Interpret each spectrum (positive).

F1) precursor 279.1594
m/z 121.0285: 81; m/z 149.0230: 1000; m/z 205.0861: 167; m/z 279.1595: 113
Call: Likely formula C16H22O4 ([M+H]+, ion C16H23O4+). Likely class: Benzene and substituted derivatives. It comes off at 307 s.
Peak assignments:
- 121.0285: C7H5O2+ loss of C9H18O2
- 149.0230: C8H5O3+ loss of C8H18O
- 205.0861: C12H13O3+ loss of C4H10O
- 279.1595: C16H23O4+ precursor
Possible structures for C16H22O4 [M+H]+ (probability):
- Octyl hydrogen phthalate, CCCCCCCCOC(=O)c1ccccc1C(=O)O, p=0.44
- Dibutyl phthalate, CCCCOC(=O)c1ccccc1C(=O)OCCCC, p=0.11
- Diisobutyl phthalate, CC(C)COC(=O)c1ccccc1C(=O)OCC(C)C, p=0.04
- Butyl isobutyl phthalate, CCCCOC(=O)c1ccccc1C(=O)OCC(C)C, p=0.03
- none of these, p=0.38

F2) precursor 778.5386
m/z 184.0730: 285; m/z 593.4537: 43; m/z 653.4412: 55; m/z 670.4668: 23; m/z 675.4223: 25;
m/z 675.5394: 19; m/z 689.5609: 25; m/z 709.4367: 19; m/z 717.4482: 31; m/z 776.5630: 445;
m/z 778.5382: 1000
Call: [M+H]+ of PC 36:6, C44H76NO8P (rule-based lipid annotation). It comes off at 324 s.
Peak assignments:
- 184.0730: C5H15NO4P+
- 653.4412: C36H64NO7P+•
- 778.5382: C44H77NO8P+ precursor

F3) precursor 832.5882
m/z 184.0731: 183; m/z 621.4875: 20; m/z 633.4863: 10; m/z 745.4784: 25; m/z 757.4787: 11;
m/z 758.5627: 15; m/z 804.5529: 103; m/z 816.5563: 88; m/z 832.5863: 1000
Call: Fragments are those of a phosphatidylcholine. Mass fits PC 40:7, C48H82NO8P, as [M+H]+. It comes off at 355 s.
Peak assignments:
- 184.0731: C5H15NO4P+
- 745.4784: C43H70O8P+ loss of C5H13N
- 804.5529: C46H79NO8P+ loss of C2H4
- 816.5563: C47H79NO8P+ loss of CH4
- 832.5863: C48H83NO8P+ precursor

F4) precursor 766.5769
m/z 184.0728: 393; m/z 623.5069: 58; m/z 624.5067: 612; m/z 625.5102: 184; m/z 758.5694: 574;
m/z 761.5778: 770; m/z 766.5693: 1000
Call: ether phosphatidylcholine; PC O-36:5; C44H80NO7P; [M+H]+. Only the total of carbons and double bonds is known. It comes off at 369 s.
Peak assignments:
- 184.0728: C5H15NO4P+
- 623.5069: C41H67O4+ loss of C3H14NO3P
- 766.5693: C44H81NO7P+ precursor

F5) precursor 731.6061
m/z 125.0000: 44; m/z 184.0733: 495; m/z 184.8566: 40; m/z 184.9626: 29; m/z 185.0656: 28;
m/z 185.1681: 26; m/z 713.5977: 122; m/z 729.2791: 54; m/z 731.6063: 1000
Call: SM 36:1;O2, C41H83N2O6P, [M+H]+; sphingomyelin by its class-specific fragments. It comes off at 386 s.
Peak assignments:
- 125.0000: C2H6O4P+
- 184.0733: C5H15NO4P+
- 713.5977: C41H82N2O5P+ loss of H2O
- 731.6063: C41H84N2O6P+ precursor

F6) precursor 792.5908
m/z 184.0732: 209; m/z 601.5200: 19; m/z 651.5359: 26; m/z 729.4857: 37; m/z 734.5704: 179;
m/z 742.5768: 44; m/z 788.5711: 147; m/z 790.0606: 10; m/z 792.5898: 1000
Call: [M+H]+ of PC O-38:6, C46H82NO7P (rule-based lipid annotation). It comes off at 387 s.
Peak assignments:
- 184.0732: C5H15NO4P+
- 601.5200: C39H69O4+ loss of C7H14NO3P
- 742.5768: C42H81NO7P+ loss of C4H2
- 792.5898: C46H83NO7P+ precursor

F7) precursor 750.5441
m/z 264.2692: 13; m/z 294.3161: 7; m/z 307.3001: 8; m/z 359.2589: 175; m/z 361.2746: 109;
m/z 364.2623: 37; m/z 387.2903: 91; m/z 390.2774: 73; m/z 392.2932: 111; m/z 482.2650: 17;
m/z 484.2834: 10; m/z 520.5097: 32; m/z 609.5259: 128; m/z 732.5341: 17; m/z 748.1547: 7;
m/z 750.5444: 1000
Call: [M+H]+ of PE O-38:6, C43H76NO7P. It comes off at 410 s.
Peak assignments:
- 264.2692: C18H34N+
- 294.3161: C20H40N+
- 307.3001: C21H39O+
- 359.2589: C23H35O3+
- 361.2746: C23H37O3+
- 387.2903: C25H39O3+
- 482.2650: C25H41NO6P+
- 484.2834: C25H43NO6P+
- 520.5097: C34H66NO2+
- 609.5259: C41H69O3+ loss of C2H8NO4P
- 732.5341: C43H75NO6P+ loss of H2O
- 750.5444: C43H77NO7P+ precursor

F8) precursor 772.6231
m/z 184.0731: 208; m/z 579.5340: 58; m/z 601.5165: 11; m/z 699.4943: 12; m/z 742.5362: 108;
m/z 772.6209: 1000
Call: Level 3: PC O-36:2 | C44H86NO7P | [M+H]+. It comes off at 433 s.
Peak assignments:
- 184.0731: C5H15NO4P+
- 579.5340: C37H71O4+ loss of C7H16NO3P
- 772.6209: C44H87NO7P+ precursor

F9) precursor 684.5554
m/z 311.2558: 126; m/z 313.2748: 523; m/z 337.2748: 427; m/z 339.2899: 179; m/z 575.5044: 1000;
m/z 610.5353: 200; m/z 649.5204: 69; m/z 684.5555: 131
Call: Likely formula C43H70O5 ([M+NH4]+, ion C43H74NO5+). Likely class: Glycerolipids. It comes off at 451 s.
Peak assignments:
- 311.2558: C19H35O3+
- 313.2748: C19H37O3+
- 337.2748: C21H37O3+
- 339.2899: C21H39O3+
- 575.5044: C37H67O4+ loss of C6H7NO
- 649.5204: C43H69O4+ loss of H2O + NH3
- 684.5555: C43H74NO5+ precursor

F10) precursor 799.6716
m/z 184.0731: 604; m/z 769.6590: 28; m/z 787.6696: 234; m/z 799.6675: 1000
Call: Lipid: SM 41:2;O2 (C46H91N2O6P, [M+H]+). Sum composition; the individual chains are not resolved. It comes off at 454 s.
Peak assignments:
- 184.0731: C5H15NO4P+
- 769.6590: C45H90N2O5P+ loss of CH2O
- 799.6675: C46H92N2O6P+ precursor

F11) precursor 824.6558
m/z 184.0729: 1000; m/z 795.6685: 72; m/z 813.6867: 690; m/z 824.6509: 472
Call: Lipid: PC O-40:4 (C48H90NO7P, [M+H]+). Only the total of carbons and double bonds is known. It comes off at 454 s.
Peak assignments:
- 184.0729: C5H15NO4P+
- 824.6509: C48H91NO7P+ precursor

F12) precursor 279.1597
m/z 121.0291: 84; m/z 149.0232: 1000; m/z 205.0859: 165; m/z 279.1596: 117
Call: Likely formula C16H22O4 ([M+H]+, ion C16H23O4+). Likely class: Benzene and substituted derivatives. It comes off at 464 s.
Peak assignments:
- 121.0291: C7H5O2+ loss of C9H18O2
- 149.0232: C8H5O3+ loss of C8H18O
- 205.0859: C12H13O3+ loss of C4H10O
- 279.1596: C16H23O4+ precursor
Possible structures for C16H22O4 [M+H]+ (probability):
- Octyl hydrogen phthalate, CCCCCCCCOC(=O)c1ccccc1C(=O)O, p=0.30
- Dibutyl phthalate, CCCCOC(=O)c1ccccc1C(=O)OCCCC, p=0.12
- Diisobutyl phthalate, CC(C)COC(=O)c1ccccc1C(=O)OCC(C)C, p=0.05
- Butyl isobutyl phthalate, CCCCOC(=O)c1ccccc1C(=O)OCC(C)C, p=0.04
- none of these, p=0.49

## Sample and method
Run type: pooled QC
Method: QTOF positive mode
Project: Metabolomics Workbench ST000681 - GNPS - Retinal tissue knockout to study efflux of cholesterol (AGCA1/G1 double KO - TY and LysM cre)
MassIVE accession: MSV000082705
